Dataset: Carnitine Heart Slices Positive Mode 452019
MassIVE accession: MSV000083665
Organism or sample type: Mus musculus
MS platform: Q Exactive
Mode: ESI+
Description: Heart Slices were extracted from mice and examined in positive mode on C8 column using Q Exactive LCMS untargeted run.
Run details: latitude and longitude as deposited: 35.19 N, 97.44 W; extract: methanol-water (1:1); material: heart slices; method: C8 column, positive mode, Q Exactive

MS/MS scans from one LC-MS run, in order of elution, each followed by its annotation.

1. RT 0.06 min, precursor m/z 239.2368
	53.0393 ... 5 (C4H5+)
	55.0187 ... 6 (C3H3O+)
	55.0550 ... 52 (C4H7+)
	57.0342 ... 8 (C3H5O+)
	57.0706 ... 96 (C4H9+)
	67.0549 ... 92 (C5H7+)
	69.0705 ... 64 (C5H9+)
	70.9274 ... 5
	70.9307 ... 5
	71.0496 ... 21 (C4H7O+)
	71.0862 ... 37 (C5H11+)
	79.0549 ... 30 (C6H7+)
	81.0704 ... 89 (C6H9+)
	83.0861 ... 66 (C6H11+)
	85.0654 ... 10 (C5H9O+)
	85.1015 ... 15 (C6H13+)
	91.0544 ... 5
	93.0701 ... 24 (C7H9+)
	95.0860 ... 100 (C7H11+)
	96.0892 ... 7
	97.0652 ... 6 (C6H9O+)
	97.1016 ... 40 (C7H13+)
	99.0808 ... 7 (C6H11O+)
	105.0704 ... 5
	107.0857 ... 10 (C8H11+)
	109.0654 ... 5
	109.1015 ... 40 (C8H13+)
	111.1174 ... 7 (C8H15+)
	119.0854 ... 6
	121.1010 ... 16 (C9H13+)
	123.1168 ... 24 (C9H15+)
	135.1167 ... 8
	143.0860 ... 5
	149.1328 ... 6
	237.2213 ... 10
	239.2365 ... 5 (C16H31O+ (precursor))
Call: The ion is C16H31O+. Likely class: Fatty Acyls.

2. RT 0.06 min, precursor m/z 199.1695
	55.0550 ... 66 (C4H7+)
	57.0343 ... 7 (C3H5O+)
	57.0706 ... 47 (C4H9+)
	67.0549 ... 27 (C5H7+)
	69.0705 ... 100 (C5H9+)
	70.0740 ... 5
	71.0497 ... 22 (C4H7O+)
	71.0862 ... 16 (C5H11+)
	72.0449 ... 5
	74.0971 ... 49
	79.0550 ... 24 (C6H7+)
	81.0705 ... 46 (C6H9+)
	83.0497 ... 6 (C5H7O+)
	83.0861 ... 51 (C6H11+)
	85.0287 ... 5 (C4H5O2+)
	85.0654 ... 19 (C5H9O+)
	91.0547 ... 7 (C7H7+)
	93.0704 ... 26 (C7H9+)
	95.0860 ... 40 (C7H11+)
	97.0652 ... 18 (C6H9O+)
	97.1016 ... 33 (C7H13+)
	99.0809 ... 6 (C6H11O+)
	100.0759 ... 6
	105.0699 ... 5 (C8H9+)
	107.0858 ... 18 (C8H11+)
	109.1015 ... 16 (C8H13+)
	111.1169 ... 12 (C8H15+)
	112.0519 ... 5
	113.0600 ... 5 (C6H9O2+)
	114.0552 ... 6
	121.1013 ... 18 (C9H13+)
	123.1166 ... 5 (C9H15+)
	145.1011 ... 5
	153.0911 ... 4
	163.1478 ... 16 (C12H19+)
	199.1669 ... 5
Call: The ion is C12H23O2+.
Ranked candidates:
- 0.30 5-Dodecanolide, CCCCCCCC1CCCC(=O)O1 as [M+H]+
- 0.03 3-hydroxylauric acid, CCCCCCCCCC(O)CC(=O)O as [M+H-H2O]+
- 0.67 none of these

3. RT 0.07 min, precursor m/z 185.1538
	55.0185 ... 6 (C3H3O+)
	55.0550 ... 83 (C4H7+)
	57.0341 ... 20 (C3H5O+)
	57.0707 ... 36 (C4H9+)
	60.0451 ... 6
	67.0549 ... 38 (C5H7+)
	69.0705 ... 100 (C5H9+)
	70.0655 ... 6
	71.0498 ... 22 (C4H7O+)
	71.0862 ... 15 (C5H11+)
	72.0450 ... 11
	72.0815 ... 7
	79.0547 ... 22 (C6H7+)
	81.0340 ... 6 (C5H5O+)
	81.0704 ... 42 (C6H9+)
	83.0496 ... 14 (C5H7O+)
	83.0860 ... 66 (C6H11+)
	84.0448 ... 20
	85.0288 ... 16 (C4H5O2+)
	88.0220 ... 54
	93.0704 ... 28 (C7H9+)
	95.0858 ... 33 (C7H11+)
	96.0445 ... 7
	97.0651 ... 14 (C6H9O+)
	97.1016 ... 34 (C7H13+)
	105.0701 ... 6 (C8H9+)
	107.0857 ... 18 (C8H11+)
	109.1013 ... 17 (C8H13+)
	121.1016 ... 10 (C9H13+)
	126.0551 ... 25
	129.0700 ... 6
	139.0751 ... 6
	142.0499 ... 7
	149.1326 ... 19 (C11H17+)
	157.1009 ... 7
	185.1535 ... 6 (C11H21O2+ (precursor))
Call: The ion is C11H21O2+.

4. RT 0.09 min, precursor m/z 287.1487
	51.0237 ... 5 (C4H3+)
	55.0550 ... 15 (C4H7+)
	57.0706 ... 55 (C4H9+)
	67.0549 ... 14 (C5H7+)
	69.0342 ... 14 (C4H5O+)
	69.0705 ... 16 (C5H9+)
	71.0861 ... 21 (C5H11+)
	81.0705 ... 17 (C6H9+)
	83.0859 ... 7 (C6H11+)
	85.0289 ... 5 (C4H5O2+)
	85.1017 ... 14 (C6H13+)
	87.0003 ... 3
	89.0600 ... 6 (C4H9O2+)
	93.0705 ... 5 (C7H9+)
	95.0858 ... 17 (C7H11+)
	97.1016 ... 5 (C7H13+)
	103.0756 ... 6 (C5H11O2+)
	105.0699 ... 4
	107.0855 ... 6 (C8H11+)
	109.1018 ... 6 (C8H13+)
	113.0600 ... 100 (C6H9O2+)
	114.0631 ... 6
	119.0859 ... 5 (C9H11+)
	125.0957 ... 3
	129.0103 ... 12
	139.0061 ... 32
	141.0029 ... 3
	174.9611 ... 13
	176.9575 ... 3
	254.8287 ... 3
	285.2798 ... 7
Call: C14H23O6+; most likely C14H22O6 as [M+H]+. No structure assigned.
Ranked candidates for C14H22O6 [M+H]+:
- 0.46 C=C(C)C(=O)OCCOCCOCCOC(=O)C(=C)C
- 0.54 none of these

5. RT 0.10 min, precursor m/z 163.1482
	55.0187 ... 9
	55.0551 ... 21 (C4H7+)
	57.0342 ... 10
	57.0707 ... 17 (C4H9+)
	67.0548 ... 62 (C5H7+)
	69.0704 ... 20 (C5H9+)
	79.0548 ... 84 (C6H7+)
	81.0340 ... 22
	81.0705 ... 88 (C6H9+)
	91.0547 ... 96 (C7H7+)
	92.0499 ... 8
	93.0703 ... 100 (C7H9+)
	95.0496 ... 29
	95.0859 ... 75 (C7H11+)
	105.0339 ... 25
	105.0702 ... 66 (C8H9+)
	107.0499 ... 36
	107.0859 ... 66 (C8H11+)
	109.0653 ... 8
	109.1016 ... 31 (C8H13+)
	117.0699 ... 48
	118.0654 ... 19
	119.0495 ... 11
	119.0859 ... 53 (C9H11+)
	121.0649 ... 19
	121.1014 ... 54 (C9H13+)
	123.0442 ... 9
	123.0804 ... 12
	133.1013 ... 18 (C10H13+)
	135.0443 ... 21
	135.0805 ... 23
	135.1169 ... 9 (C10H15+)
	137.0959 ... 8
	145.0650 ... 18
	161.1325 ... 20
	163.1477 ... 54 (C12H19+ (precursor))
Call: The ion is C12H19+. May be an in-source fragment.
